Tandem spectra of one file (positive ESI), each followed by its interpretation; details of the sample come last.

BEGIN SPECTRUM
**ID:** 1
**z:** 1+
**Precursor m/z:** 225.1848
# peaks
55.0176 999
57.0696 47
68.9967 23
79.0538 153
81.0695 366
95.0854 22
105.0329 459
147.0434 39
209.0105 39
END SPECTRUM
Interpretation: Ion formula C14H25O2+; adduct and structure open. RT = 77 s.
Annotated peaks: 81.0695 C6H9+ loss of C8H16O2 | 79.0538 C6H7+ loss of C8H18O2 | 57.0696 C4H9+ loss of C10H16O2 | 55.0176 C3H3O+ loss of C11H22O

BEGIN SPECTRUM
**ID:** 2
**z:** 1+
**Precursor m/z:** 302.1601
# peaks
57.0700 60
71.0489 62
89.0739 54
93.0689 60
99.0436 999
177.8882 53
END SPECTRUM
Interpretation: Ion formula C14H24NO6+; adduct and structure open. RT = 3 s.
Annotated peaks: 99.0436 C5H7O2+ | 93.0689 C7H9+ | 71.0489 C4H7O+ | 57.0700 C4H9+

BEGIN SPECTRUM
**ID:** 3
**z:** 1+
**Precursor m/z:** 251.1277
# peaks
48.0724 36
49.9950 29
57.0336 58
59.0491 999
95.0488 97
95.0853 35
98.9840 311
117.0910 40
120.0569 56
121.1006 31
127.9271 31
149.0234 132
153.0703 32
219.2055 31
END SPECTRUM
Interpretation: Ion C14H19O4+, likely [M+H]+ of C14H18O4; structure open. RT = 52 s.
Annotated peaks: 149.0234 C8H5O3+ loss of C6H14O | 117.0910 C6H13O2+ loss of C8H6O2 | 95.0488 C6H7O+ loss of C8H12O3 | 59.0491 C3H7O+ loss of C11H12O3 | 57.0336 C3H5O+ loss of C11H14O3
Chance of each structure for C14H18O4 [M+H]+: Dipropyl phthalate, CCCOC(=O)c1ccccc1C(=O)OCCC (28%) | CC1COC(c2ccc(C3OCC(C)O3)cc2)O1 (6%) | ethyl 2-(4-acetylphenoxy)-2-methylpropanoate, CCOC(=O)C(C)(C)Oc1ccc(C(C)=O)cc1 (3%) | CC(C)(O)C(=O)c1ccc(C(=O)C(C)(C)O)cc1 (3%) | none of these (60%)

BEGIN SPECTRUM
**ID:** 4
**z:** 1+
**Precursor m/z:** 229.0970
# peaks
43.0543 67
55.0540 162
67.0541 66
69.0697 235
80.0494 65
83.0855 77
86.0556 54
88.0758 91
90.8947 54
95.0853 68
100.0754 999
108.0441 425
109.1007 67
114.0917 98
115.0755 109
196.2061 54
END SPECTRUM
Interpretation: Level 4: C13H13N2O2+. RT = 59 s.
Annotated peaks: 108.0441 C6H6NO+ loss of C7H7NO | 80.0494 C5H6N+ loss of C8H7NO2 | 69.0697 C5H9+ loss of C8H4N2O2 | 67.0541 C5H7+ loss of C8H6N2O2 | 55.0540 C4H7+ loss of C9H6N2O2 | 43.0543 C3H7+ loss of C10H6N2O2

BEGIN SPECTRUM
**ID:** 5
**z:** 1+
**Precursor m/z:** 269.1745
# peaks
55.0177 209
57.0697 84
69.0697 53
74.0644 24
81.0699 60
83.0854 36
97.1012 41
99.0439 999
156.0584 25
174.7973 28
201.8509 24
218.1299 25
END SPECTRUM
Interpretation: Ion formula C15H25O4+; adduct and structure open. RT = 52 s.
Annotated peaks: 99.0439 C5H7O2+ loss of C10H18O2 | 97.1012 C7H13+ loss of C8H12O4 | 81.0699 C6H9+ loss of C9H16O4 | 69.0697 C5H9+ | 57.0697 C4H9+ | 55.0177 C3H3O+

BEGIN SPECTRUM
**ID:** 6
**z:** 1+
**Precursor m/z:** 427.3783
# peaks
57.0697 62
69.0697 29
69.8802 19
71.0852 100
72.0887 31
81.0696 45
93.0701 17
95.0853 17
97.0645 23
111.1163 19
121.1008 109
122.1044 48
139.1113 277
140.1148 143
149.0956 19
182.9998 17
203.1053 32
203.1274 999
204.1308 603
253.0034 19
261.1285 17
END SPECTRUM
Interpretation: Ion C26H51O4+, likely [M+H]+ of C26H50O4; structure open. Likely class: Fatty Acyls. RT = 54 s.
Annotated peaks: 203.1274 C10H19O4+ | 139.1113 C9H15O+ | 121.1008 C9H13+ | 81.0696 C6H9+ | 71.0852 C5H11+ | 57.0697 C4H9+
Chance of each structure for C26H50O4 [M+H]+: bis (2ethylhexyl) sebacate, CCCCC(CC)COC(=O)CCCCCCCCC(=O)OCC(CC)CCCC (30%) | Dioctyl sebacate, CCCCCCCCOC(=O)CCCCCCCCC(=O)OCCCCCCCC (18%) | bis(6-methylheptyl) decanedioate, CC(C)CCCCCOC(=O)CCCCCCCCC(=O)OCCCCCC(C)C (5%) | bis(2-ethylhexyl) 2-ethyloctanedioate, CCCCC(CC)COC(=O)CCCCCC(CC)C(=O)OCC(CC)CCCC (4%) | none of these (43%)

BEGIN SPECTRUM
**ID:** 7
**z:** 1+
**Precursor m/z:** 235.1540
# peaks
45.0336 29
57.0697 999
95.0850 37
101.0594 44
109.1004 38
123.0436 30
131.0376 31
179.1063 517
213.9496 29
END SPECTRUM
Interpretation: Ion C11H23O5+, likely [M+H]+ of C11H22O5; structure open. RT = 11 s.
Annotated peaks: 101.0594 C5H9O2+ loss of C6H14O3 | 57.0697 C4H9+ loss of C7H14O5

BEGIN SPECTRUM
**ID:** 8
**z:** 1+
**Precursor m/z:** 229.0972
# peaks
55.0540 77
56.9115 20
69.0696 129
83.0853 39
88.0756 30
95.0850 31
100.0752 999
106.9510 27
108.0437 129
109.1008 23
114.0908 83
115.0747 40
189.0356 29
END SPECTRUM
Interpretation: Precursor ion composition C13H13N2O2+; no structure assigned. RT = 8 s.
Annotated peaks: 108.0437 C6H6NO+ loss of C7H7NO | 69.0696 C5H9+ loss of C8H4N2O2 | 55.0540 C4H7+ loss of C9H6N2O2

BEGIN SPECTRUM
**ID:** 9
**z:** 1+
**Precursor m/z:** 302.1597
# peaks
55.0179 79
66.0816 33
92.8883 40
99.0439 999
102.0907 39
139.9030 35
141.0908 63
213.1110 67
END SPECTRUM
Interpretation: Ion C14H24NO6+, likely [M+NH4]+ of C14H20O6; structure open. RT = 39 s.
Annotated peaks: 213.1110 C11H17O4+ loss of C3H7NO2 | 141.0908 C8H13O2+ loss of C6H11NO4 | 99.0439 C5H7O2+ | 55.0179 C3H3O+

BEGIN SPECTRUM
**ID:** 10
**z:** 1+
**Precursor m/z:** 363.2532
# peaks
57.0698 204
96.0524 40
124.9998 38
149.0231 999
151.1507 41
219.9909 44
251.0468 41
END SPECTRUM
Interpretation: Ion C22H35O4+, likely [M+H]+ of C22H34O4; structure open. Likely class: Benzene and substituted derivatives. RT = 37 s.
Annotated peaks: 149.0231 C8H5O3+ | 57.0698 C4H9+
Chance of each structure for C22H34O4 [M+H]+: Diheptyl phthalate, CCCCCCCOC(=O)c1ccccc1C(=O)OCCCCCCC (30%) | Diisoheptyl phthalate, CC(C)CCCCOC(=O)c1ccccc1C(=O)OCCCCC(C)C (13%) | 2-tetradecoxycarbonylbenzoic acid, CCCCCCCCCCCCCCOC(=O)c1ccccc1C(=O)O (4%) | Hexyl octyl phthalate, CCCCCCCCOC(=O)c1ccccc1C(=O)OCCCCCC (4%) | none of these (49%)

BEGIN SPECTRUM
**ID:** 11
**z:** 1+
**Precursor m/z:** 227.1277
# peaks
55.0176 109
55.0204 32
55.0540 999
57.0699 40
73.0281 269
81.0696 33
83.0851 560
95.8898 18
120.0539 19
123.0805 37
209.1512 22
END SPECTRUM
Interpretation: Ion C12H19O4+, likely [M+H]+ of C12H18O4; structure open. RT = 28 s.
Annotated peaks: 83.0851 C6H11+ loss of C6H8O4 | 73.0281 C3H5O2+ loss of C9H14O2 | 57.0699 C4H9+ loss of C8H10O4 | 55.0540 C4H7+ loss of C8H12O4 | 55.0176 C3H3O+ loss of C9H16O3
Chance of each structure for C12H18O4 [M+H]+: 1,6-Bis(acryloyloxy)hexane, C=CC(=O)OCCCCCCOC(=O)C=C (49%) | (3-methyl-5-prop-2-enoyloxypentyl) prop-2-enoate, C=CC(=O)OCCC(C)CCOC(=O)C=C (7%) | 2-prop-2-enoyloxyhexyl prop-2-enoate, C=CC(=O)OCC(CCCC)OC(=O)C=C (4%) | 5-prop-2-enoyloxyhexyl prop-2-enoate, C=CC(=O)OCCCCC(C)OC(=O)C=C (4%) | none of these (36%)

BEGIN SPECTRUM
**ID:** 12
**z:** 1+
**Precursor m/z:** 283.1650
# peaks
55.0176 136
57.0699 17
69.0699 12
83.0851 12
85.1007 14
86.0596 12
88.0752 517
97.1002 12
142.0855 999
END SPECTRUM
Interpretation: Best ion formula, uncertain: C14H23N2O4+. RT = 64 s.
Annotated peaks: 142.0855 C7H12NO2+ loss of C7H11NO2 | 88.0752 C4H10NO+ loss of C10H13NO3 | 55.0176 C3H3O+

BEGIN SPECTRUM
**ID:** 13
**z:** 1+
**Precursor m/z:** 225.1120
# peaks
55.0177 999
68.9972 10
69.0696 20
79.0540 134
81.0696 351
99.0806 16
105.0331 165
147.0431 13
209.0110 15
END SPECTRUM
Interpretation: Ion formula C12H17O4+; adduct and structure open. RT = 79 s.
Annotated peaks: 105.0331 C7H5O+ loss of C5H12O3 | 81.0696 C6H9+ loss of C6H8O4 | 79.0540 C6H7+ loss of C6H10O4 | 55.0177 C3H3O+ loss of C9H14O3

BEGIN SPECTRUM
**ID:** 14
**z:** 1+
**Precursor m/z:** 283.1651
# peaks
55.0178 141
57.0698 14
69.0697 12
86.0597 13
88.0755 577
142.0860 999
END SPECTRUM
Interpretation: Best ion formula, uncertain: C14H23N2O4+. RT = 21 s.
Annotated peaks: 142.0860 C7H12NO2+ loss of C7H11NO2 | 88.0755 C4H10NO+ loss of C10H13NO3 | 55.0178 C3H3O+

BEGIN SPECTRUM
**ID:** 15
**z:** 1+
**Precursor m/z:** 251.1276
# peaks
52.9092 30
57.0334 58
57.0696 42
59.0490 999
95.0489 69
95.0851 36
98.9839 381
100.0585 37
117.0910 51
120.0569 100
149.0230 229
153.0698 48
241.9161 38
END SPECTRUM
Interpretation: Ion C14H19O4+, likely [M+H]+ of C14H18O4; structure open. RT = 9 s.
Annotated peaks: 153.0698 C12H9+ loss of C2H10O4 | 149.0230 C8H5O3+ loss of C6H14O | 120.0569 C8H8O+• | 117.0910 C6H13O2+ loss of C8H6O2 | 95.0489 C6H7O+ loss of C8H12O3 | 59.0490 C3H7O+ loss of C11H12O3 | 57.0696 C4H9+ loss of C10H10O4 | 57.0334 C3H5O+ loss of C11H14O3
Chance of each structure for C14H18O4 [M+H]+: Dipropyl phthalate, CCCOC(=O)c1ccccc1C(=O)OCCC (28%) | CC1COC(c2ccc(C3OCC(C)O3)cc2)O1 (6%) | ethyl 2-(4-acetylphenoxy)-2-methylpropanoate, CCOC(=O)C(C)(C)Oc1ccc(C(C)=O)cc1 (3%) | CC(C)(O)C(=O)c1ccc(C(=O)C(C)(C)O)cc1 (3%) | none of these (60%)

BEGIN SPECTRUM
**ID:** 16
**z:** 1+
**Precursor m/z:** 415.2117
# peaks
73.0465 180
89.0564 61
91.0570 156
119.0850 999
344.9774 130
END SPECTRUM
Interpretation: Ion formula C24H31O6+; adduct and structure open. RT = 83 s.
Annotated peaks: 119.0850 C9H11+
Chance of each structure: Schizandrin, COc1cc2c(c(OC)c1OC)-c1c(cc(OC)c(OC)c1OC)CC(C)(O)C(C)C2 as [M+H-H2O]+ (30%) | CCc1ccc(C2OC3COC(c4ccc(CC)cc4)OC3C(C(O)CO)O2)cc1 as [M+H]+ (8%) | Dimethyldibenzylidene sorbitol, Cc1ccc(C2OC3COC(c4ccc(C)c(C)c4)OC3C(C(O)CO)O2)cc1C as [M+H]+ (6%) | none of these (56%)

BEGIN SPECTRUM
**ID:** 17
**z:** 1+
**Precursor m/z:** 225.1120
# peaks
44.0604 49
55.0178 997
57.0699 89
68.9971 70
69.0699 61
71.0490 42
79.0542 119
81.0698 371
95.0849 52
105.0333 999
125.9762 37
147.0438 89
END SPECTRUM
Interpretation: Ion formula C12H17O4+; adduct and structure open. RT = 28 s.
Annotated peaks: 147.0438 C9H7O2+ loss of C3H10O2 | 105.0333 C7H5O+ loss of C5H12O3 | 95.0849 C7H11+ loss of C5H6O4 | 81.0698 C6H9+ loss of C6H8O4 | 79.0542 C6H7+ loss of C6H10O4 | 71.0490 C4H7O+ loss of C8H10O3 | 69.0699 C5H9+ loss of C7H8O4 | 68.9971 C3HO2+ loss of C9H16O2 | 57.0699 C4H9+ loss of C8H8O4 | 55.0178 C3H3O+ loss of C9H14O3

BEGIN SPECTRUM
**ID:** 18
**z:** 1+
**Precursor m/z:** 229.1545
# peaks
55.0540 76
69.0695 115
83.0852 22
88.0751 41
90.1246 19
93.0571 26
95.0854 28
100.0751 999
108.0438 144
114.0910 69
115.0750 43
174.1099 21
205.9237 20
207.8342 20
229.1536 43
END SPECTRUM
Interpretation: Best ion formula, uncertain: C11H21N2O3+. RT = 43 s.
Annotated peaks: 229.1536 precursor | 115.0750 C6H11O2+ loss of C5H10N2O | 114.0910 C6H12NO+ loss of C5H9NO2 | 108.0438 C6H6NO+ loss of C5H15NO2 | 100.0751 C5H10NO+ loss of C6H11NO2 | 88.0751 C4H10NO+ loss of C7H11NO2 | 69.0695 C5H9+ loss of C6H12N2O3 | 55.0540 C4H7+ loss of C7H14N2O3

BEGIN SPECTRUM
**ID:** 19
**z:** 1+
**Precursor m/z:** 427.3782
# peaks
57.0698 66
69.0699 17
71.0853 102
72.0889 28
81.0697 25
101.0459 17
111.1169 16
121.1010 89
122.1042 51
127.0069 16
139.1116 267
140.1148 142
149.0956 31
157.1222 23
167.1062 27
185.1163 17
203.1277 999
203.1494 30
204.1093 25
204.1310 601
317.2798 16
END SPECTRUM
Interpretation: Ion C26H51O4+, likely [M+H]+ of C26H50O4; structure open. RT = 27 s.
Annotated peaks: 203.1277 C10H19O4+ | 139.1116 C9H15O+ | 121.1010 C9H13+ | 71.0853 C5H11+ | 57.0698 C4H9+
Chance of each structure for C26H50O4 [M+H]+: bis (2ethylhexyl) sebacate, CCCCC(CC)COC(=O)CCCCCCCCC(=O)OCC(CC)CCCC (30%) | Dioctyl sebacate, CCCCCCCCOC(=O)CCCCCCCCC(=O)OCCCCCCCC (18%) | bis(6-methylheptyl) decanedioate, CC(C)CCCCCOC(=O)CCCCCCCCC(=O)OCCCCCC(C)C (5%) | bis(2-ethylhexyl) 2-ethyloctanedioate, CCCCC(CC)COC(=O)CCCCCC(CC)C(=O)OCC(CC)CCCC (4%) | none of these (43%)

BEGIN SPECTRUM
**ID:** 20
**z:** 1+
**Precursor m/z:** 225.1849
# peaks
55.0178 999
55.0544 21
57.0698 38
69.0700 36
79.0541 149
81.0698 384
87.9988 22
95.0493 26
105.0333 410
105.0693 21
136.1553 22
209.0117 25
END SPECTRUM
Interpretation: Ion formula C14H25O2+; adduct and structure open. RT = 27 s.
Annotated peaks: 81.0698 C6H9+ loss of C8H16O2 | 79.0541 C6H7+ loss of C8H18O2 | 55.0178 C3H3O+ loss of C11H22O

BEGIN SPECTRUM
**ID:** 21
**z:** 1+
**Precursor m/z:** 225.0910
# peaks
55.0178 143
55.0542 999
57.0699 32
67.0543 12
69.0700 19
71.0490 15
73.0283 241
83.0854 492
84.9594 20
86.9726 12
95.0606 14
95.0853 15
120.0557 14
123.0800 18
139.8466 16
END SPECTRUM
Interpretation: Level 4: C15H12O2 | [M+H]+. RT = 14 s.
Annotated peaks: 73.0283 C3H5O2+ loss of C12H8 | 55.0542 C4H7+ loss of C11H6O2 | 55.0178 C3H3O+ loss of C12H10O

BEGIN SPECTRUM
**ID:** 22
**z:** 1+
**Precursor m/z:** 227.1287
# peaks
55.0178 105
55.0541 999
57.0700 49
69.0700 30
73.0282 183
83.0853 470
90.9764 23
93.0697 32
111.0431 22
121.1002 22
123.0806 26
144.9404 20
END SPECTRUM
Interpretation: Ion C12H19O4+, likely [M+H]+ of C12H18O4; structure open. RT = 2 s.
Annotated peaks: 83.0853 C6H11+ loss of C6H8O4 | 73.0282 C3H5O2+ loss of C9H14O2 | 57.0700 C4H9+ loss of C8H10O4 | 55.0541 C4H7+ loss of C8H12O4 | 55.0178 C3H3O+ loss of C9H16O3
Chance of each structure for C12H18O4 [M+H]+: 1,6-Bis(acryloyloxy)hexane, C=CC(=O)OCCCCCCOC(=O)C=C (49%) | (3-methyl-5-prop-2-enoyloxypentyl) prop-2-enoate, C=CC(=O)OCCC(C)CCOC(=O)C=C (7%) | 2-prop-2-enoyloxyhexyl prop-2-enoate, C=CC(=O)OCC(CCCC)OC(=O)C=C (4%) | 5-prop-2-enoyloxyhexyl prop-2-enoate, C=CC(=O)OCCCCC(C)OC(=O)C=C (4%) | none of these (36%)

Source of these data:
Species: Homo sapiens
Acquired on: Orbitrap Eclipse
Material: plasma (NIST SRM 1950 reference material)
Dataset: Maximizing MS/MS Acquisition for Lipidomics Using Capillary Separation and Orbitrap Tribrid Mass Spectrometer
Tags: lipidomics, nanoLC, tribrid instrument
Repository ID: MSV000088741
